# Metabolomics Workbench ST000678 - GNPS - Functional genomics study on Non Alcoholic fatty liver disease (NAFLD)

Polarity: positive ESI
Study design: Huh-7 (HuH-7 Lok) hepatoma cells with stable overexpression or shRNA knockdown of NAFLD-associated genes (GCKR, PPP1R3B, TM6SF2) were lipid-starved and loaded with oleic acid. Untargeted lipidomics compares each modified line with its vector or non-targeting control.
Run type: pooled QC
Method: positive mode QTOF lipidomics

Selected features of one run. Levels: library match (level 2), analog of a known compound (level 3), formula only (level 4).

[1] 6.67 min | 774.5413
strong, above 30% of base peak: [774.5461 [C45H77NO7P+ (precursor)]]
medium, 5-30%: [385.2732, 390.2762 [C20H41NO4P+], 633.5238 [C43H69O3+]]
weak, below 5%: [184.0738 [C5H15NO4P+], 292.3016, 508.2824 [C27H43NO6P+], 756.5340]
Assignment: Composition C45H77NO7P+; not identified further. Class: Glycerophospholipids.

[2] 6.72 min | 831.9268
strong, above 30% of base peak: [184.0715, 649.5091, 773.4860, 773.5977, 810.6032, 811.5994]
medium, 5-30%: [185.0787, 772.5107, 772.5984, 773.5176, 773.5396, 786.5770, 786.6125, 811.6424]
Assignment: No annotation.

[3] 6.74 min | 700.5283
strong, above 30% of base peak: [337.2740 [C21H37O3+], 700.5267 [C39H75NO7P+ (precursor)]]
medium, 5-30%: [364.2586 [C22H36O4+•], 559.5078 [C37H67O3+]]
weak, below 5%: [266.2828 [C18H36N+], 279.2698, 438.2967, 460.2839 [C23H43NO6P+], 537.4905, 682.5201 [C39H73NO6P+]]
Assignment: Composition C39H75NO7P+; not identified further.

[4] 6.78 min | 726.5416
strong, above 30% of base peak: [337.2734 [C21H37O3+], 585.5228 [C39H69O3+], 726.5431 [C41H77NO7P+ (precursor)]]
medium, 5-30%: [390.2761 [C20H41NO4P+]]
weak, below 5%: [305.2831, 460.2911, 708.5381]
Assignment: Lipid PE O-36:4 (C41H76NO7P, [M+H]+); chains and positions are not fixed.

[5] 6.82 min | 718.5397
strong, above 30% of base peak: [184.0735 [C5H15NO4P+], 577.5195 [C37H69O4+]]
weak, below 5%: [125.0007, 478.3417]
Assignment: Composition C39H77NO8P+; not identified further. Class: Glycerophospholipids.

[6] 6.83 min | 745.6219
strong, above 30% of base peak: [184.0735 [C5H15NO4P+], 745.6198 [C42H86N2O6P+ (precursor)]]
medium, 5-30%: [604.5377]
weak, below 5%: [603.5298, 727.6076 [C42H84N2O5P+]]
Assignment: sphingomyelin; SM 37:1;O2; C42H85N2O6P; [M+H]+.

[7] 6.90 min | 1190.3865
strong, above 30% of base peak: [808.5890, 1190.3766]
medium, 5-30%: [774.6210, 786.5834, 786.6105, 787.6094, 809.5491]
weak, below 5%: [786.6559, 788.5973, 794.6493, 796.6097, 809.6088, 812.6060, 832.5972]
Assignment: Unknown.

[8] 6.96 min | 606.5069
strong, above 30% of base peak: [285.2446 [C20H31N+•], 571.4698 [C37H63O4+], 606.5087 [C37H68NO5+ (precursor)]]
medium, 5-30%: [285.2589 [C21H33+], 313.2746 [C19H37O3+], 333.2470 [C24H31N+•], 335.2518, 337.2792, 361.2960 [C20H41O5+], 589.4736, 589.5005]
weak, below 5%: [259.1961, 261.2213 [C18H29O+], 339.2856]
Assignment: Composition C37H68NO5+; not identified further. Class: Glycerolipids.

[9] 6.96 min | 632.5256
strong, above 30% of base peak: [337.2723 [C21H37O3+], 597.4875 [C39H65O4+], 615.4962 [C39H67O5+], 632.5281 [C39H70NO5+ (precursor)]]
medium, 5-30%: [261.2217 [C18H29O+], 335.2611 [C24H33N+•]]
weak, below 5%: [243.2094, 339.2980]
Assignment: Composition C39H70NO5+; not identified further. Class: Glycerolipids.

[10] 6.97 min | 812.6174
strong, above 30% of base peak: [812.6152 [C46H87NO8P+ (precursor)]]
medium, 5-30%: [184.0726 [C5H15NO4P+]]
weak, below 5%: [86.0976, 124.9998 [C2H6O4P+], 184.9616, 506.3553, 524.3713 [C26H55NO7P+], 528.3446, 629.5485, 810.0258]
Assignment: PC 38:3, C46H86NO8P, [M+H]+; phosphatidylcholine by its class-specific fragments. Only the total of carbons and double bonds is known.

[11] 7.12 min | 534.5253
strong, above 30% of base peak: [264.2683 [C18H34N+], 534.5237 [C35H68NO2+ (precursor)]]
medium, 5-30%: [252.2666, 282.2792 [C18H36NO+], 516.5114 [C35H66NO+]]
weak, below 5%: [270.2784, 504.5122 [C34H66NO+]]
Assignment: Composition C35H68NO2+; not identified further. Class: Sphingolipids.

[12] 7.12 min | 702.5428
strong, above 30% of base peak: [339.2891 [C21H39O3+], 702.5428 [C39H77NO7P+ (precursor)]]
medium, 5-30%: [313.2715, 364.2592 [C18H39NO4P+], 561.5192]
weak, below 5%: [266.2870, 279.2694 [C19H35O+], 311.2522, 390.2724, 392.2950, 462.2961 [C23H45NO6P+], 684.5323, 700.3245]
Assignment: Likely formula C39H76NO7P ([M+H]+, ion C39H77NO7P+). Class: Glycerophospholipids.

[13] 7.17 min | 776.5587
strong, above 30% of base peak: [385.2733, 776.5582 [C45H79NO7P+ (precursor)]]
medium, 5-30%: [392.2928, 635.5402 [C43H71O3+]]
weak, below 5%: [184.0737 [C5H15NO4P+], 294.3186, 307.3004 [C21H39O+], 508.2750, 758.5457 [C45H77NO6P+], 774.1050]
Assignment: Composition C45H79NO7P+; not identified further. Class: Glycerophospholipids.

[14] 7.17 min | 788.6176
strong, above 30% of base peak: [788.6145 [C44H87NO8P+ (precursor)]]
medium, 5-30%: [184.0728 [C5H15NO4P+]]
weak, below 5%: [86.0974, 124.9997 [C2H6O4P+], 524.3694 [C26H55NO7P+], 786.1014]
Assignment: Lipid: PC 36:1 (C44H86NO8P, [M+H]+).

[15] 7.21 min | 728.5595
strong, above 30% of base peak: [728.5558 [C41H79NO7P+ (precursor)]]
medium, 5-30%: [337.2731 [C21H37O3+], 339.2887 [C21H39O3+], 390.2780, 392.2916 [C20H43NO4P+], 587.5360 [C39H71O3+]]
weak, below 5%: [305.2892, 307.3029, 365.3135, 460.2832 [C23H43NO6P+], 579.5211, 579.5494, 710.5187, 710.5496 [C41H77NO6P+]]
Assignment: Likely formula C41H78NO7P ([M+H]+, ion C41H79NO7P+). Class: Glycerophospholipids.

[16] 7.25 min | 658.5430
strong, above 30% of base peak: [337.2735 [C21H37O3+], 623.5023 [C41H67O4+], 641.5125 [C41H69O5+], 658.5384 [C41H72NO5+ (precursor)]]
medium, 5-30%: [269.2261 [C20H29+], 287.2371 [C20H31O+], 339.2903 [C21H39O3+], 361.2763 [C26H35N+•]]
weak, below 5%: [189.1632, 203.1798 [C15H23+], 267.2102, 285.2193]
Assignment: Fragments are those of a diacylglycerol. Mass fits DG 18:2_20:4, C41H68O5, as [M+NH4]+. Chain lengths come from the fragments; sn-positions and double-bond positions are open.

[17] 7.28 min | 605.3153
strong, above 30% of base peak: [605.3157 [C33H51O6P2+ (precursor)]]
medium, 5-30%: [271.2055 [C19H27O+], 279.1142 [C15H20O3P+], 335.1760]
weak, below 5%: [213.1649 [C16H21+], 215.1436 [C15H19O+], 223.0515 [C11H12O3P+], 241.0621, 243.1752 [C17H23O+], 297.1238, 343.0873, 437.1261, 493.1930, 549.2514]
Assignment: Tentative: Bis (2,4-di-tert-butylphenyl) pentaerythritol diphosphite (C33H50O6P2, [M+H]+), C12(COP(Oc3ccc(C(C)(C)C)cc3C(C)(C)C)OC1)COP(Oc1ccc(C(C)(C)C)cc1C(C)(C)C)OC2, or a close isomer.

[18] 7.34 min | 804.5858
strong, above 30% of base peak: [184.0725 [C5H15NO4P+], 361.2751 [C23H37O3+], 387.2844, 444.3207 [C28H44O4+•], 605.5513 [C39H73O4+], 663.5676, 746.5955]
medium, 5-30%: [186.0802, 413.2679, 414.2705, 418.3075 [C22H45NO4P+], 746.5643 [C45H79O6P+•], 769.5940, 795.6591]
Assignment: The ion is best explained as C47H83NO7P+.

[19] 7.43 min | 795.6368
strong, above 30% of base peak: [795.6335 [C44H89N2NaO6P+ (precursor)]]
medium, 5-30%: [612.5679, 736.5600 [C41H80NNaO6P+]]
Assignment: Likely formula C44H89N2O6P ([M+Na]+, ion C44H89N2NaO6P+). Class: Sphingolipids.

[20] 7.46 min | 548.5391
strong, above 30% of base peak: [548.5391 [C36H70NO2+ (precursor)]]
medium, 5-30%: [236.2369 [C16H30N+], 264.2695 [C18H34N+]]
weak, below 5%: [71.0853, 82.0643 [C5H8N+], 183.1778, 224.2406, 252.2638, 254.2435, 282.2783 [C18H36NO+], 284.2822, 530.5215, 530.5335, 531.5255]
Assignment: Fragments are those of a ceramide. Mass fits Cer 36:1;O2, C36H71NO3, as [M+H-H2O]+. Sum composition; the individual chains are not resolved.

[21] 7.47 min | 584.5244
strong, above 30% of base peak: [549.4877 [C35H65O4+], 584.5253 [C35H70NO5+ (precursor)]]
medium, 5-30%: [285.2426 [C17H33O3+], 311.2577 [C19H35O3+], 313.2738 [C19H37O3+], 339.2913 [C21H39O3+], 567.4984 [C35H67O5+]]
Assignment: Likely formula C35H66O5 ([M+NH4]+, ion C35H70NO5+). Class: Glycerolipids.

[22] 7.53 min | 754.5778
strong, above 30% of base peak: [754.5727 [C43H81NO7P+ (precursor)]]
medium, 5-30%: [363.2916, 392.2971 [C27H38NO+], 613.5503]
weak, below 5%: [135.1133, 271.2323, 271.2497, 294.3202, 307.2941, 332.2805, 337.2749, 361.2603, 369.3527 [C27H45+], 486.2940]
Assignment: Composition C43H81NO7P+; not identified further. Class: Glycerophospholipids.

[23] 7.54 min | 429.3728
strong, above 30% of base peak: [165.0902 [C10H13O2+], 429.3737 [C29H49O2+ (precursor)]]
medium, 5-30%: [205.1212 [C13H17O2+]]
weak, below 5%: [109.1031, 137.0955 [C9H13O+], 163.1090, 173.1404, 177.0923, 179.1046, 191.1041, 203.1402, 219.1376, 233.1535, 373.3079]
Assignment: Composition C29H49O2+; not identified further. Class: Prenol lipids.
Structure candidates, most likely first: 12% Cc1c(C)c2c(c(C)c1O)C=CC(C)(CCCC(C)CCCC(C)CCCC(C)C)O2 as [M+H]+; 9% Tocopherylquinone, CC1=C(C)C(=O)C(CCC(C)(O)CCCC(C)CCCC(C)CCCC(C)C)=C(C)C1=O as [M+H-H2O]+; 4% Cc1c(C)c2c(c(C)c1O)CCC(C)(CCCC(C)CCCC(C)CCCC(C)(C)O)O2 as [M+H-H2O]+; 3% 13-hydroxy-alpha-tocopherol, Cc1c(C)c2c(c(C)c1O)CCC(C)(CCCC(C)CCCC(C)CCCC(C)CO)O2 as [M+H-H2O]+; 72% something else

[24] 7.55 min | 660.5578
strong, above 30% of base peak: [339.2879 [C21H39O3+], 625.5165 [C41H69O4+], 643.5305 [C41H71O5+], 660.5553 [C41H74NO5+ (precursor)]]
medium, 5-30%: [313.2679, 337.2724 [C21H37O3+], 361.2748 [C23H37O3+]]
weak, below 5%: [269.2274 [C20H29+], 287.2256, 289.2477, 363.2773, 363.2970, 387.2870 [C25H39O3+], 551.4703 [C34H63O5+]]
Assignment: [M+NH4]+ of DG 38:5, C41H70O5 (rule-based lipid annotation).

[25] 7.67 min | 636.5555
strong, above 30% of base peak: [337.2738 [C21H37O3+], 339.2894 [C21H39O3+], 601.5194 [C39H69O4+], 636.5574 [C39H74NO5+ (precursor)]]
medium, 5-30%: [619.5306 [C39H71O5+]]
weak, below 5%: [263.2369]
Assignment: Head-group and chain ions give diacylglycerol: DG 18:1_18:2, C39H70O5, [M+NH4]+. Double-bond positions are not determined.

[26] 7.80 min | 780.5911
strong, above 30% of base peak: [780.5864 [C45H83NO7P+ (precursor)]]
medium, 5-30%: [361.2746 [C23H37O3+], 420.3231 [C22H47NO4P+], 639.5709 [C43H75O3+]]
weak, below 5%: [203.1774, 322.3476 [C22H44N+], 335.3326 [C23H43O+], 484.2820 [C25H43NO6P+], 494.3607, 597.4689, 721.4622, 745.6353, 762.5710]
Assignment: Likely formula C45H82NO7P ([M+H]+, ion C45H83NO7P+). Class: Glycerophospholipids.

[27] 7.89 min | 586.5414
strong, above 30% of base peak: [313.2736 [C19H37O3+], 551.5026 [C35H67O4+], 586.5396 [C35H72NO5+ (precursor)]]
weak, below 5%: [285.2392, 341.3073, 569.5074, 569.5319]
Assignment: Fragments are those of a diacylglycerol. Mass fits DG 16:0_16:0, C35H68O5, as [M+NH4]+. The spectrum gives chain length, not branching or attachment site.

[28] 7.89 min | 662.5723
strong, above 30% of base peak: [627.5308 [C41H71O4+], 645.5487 [C41H73O5+], 662.5699 [C41H76NO5+ (precursor)]]
medium, 5-30%: [289.2524 [C20H33O+], 339.2883 [C21H39O3+], 363.2877 [C23H39O3+]]
weak, below 5%: [265.2593, 313.2745 [C19H37O3+], 315.2693, 337.2752, 345.2778, 365.3070, 367.3176, 389.2984]
Assignment: DG 18:1_20:3, C41H72O5, [M+NH4]+; diacylglycerol by its class-specific fragments.

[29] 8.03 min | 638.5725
strong, above 30% of base peak: [339.2887 [C21H39O3+], 603.5341 [C39H71O4+], 638.5713 [C39H76NO5+ (precursor)]]
medium, 5-30%: [621.5444 [C39H73O5+]]
weak, below 5%: [265.2514]
Assignment: [M+NH4]+ of DG 18:1_18:1, C39H72O5 (rule-based lipid annotation).

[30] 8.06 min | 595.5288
strong, above 30% of base peak: [577.5186 [C37H69O4+], 577.5776]
medium, 5-30%: [236.2344, 237.2412, 313.2714, 317.1094, 339.2870, 595.5302 [C37H71O5+ (precursor)]]
weak, below 5%: [224.2325, 559.5625, 578.5790]
Assignment: Likely formula C37H70O5 ([M+H]+, ion C37H71O5+). Class: Glycerolipids.
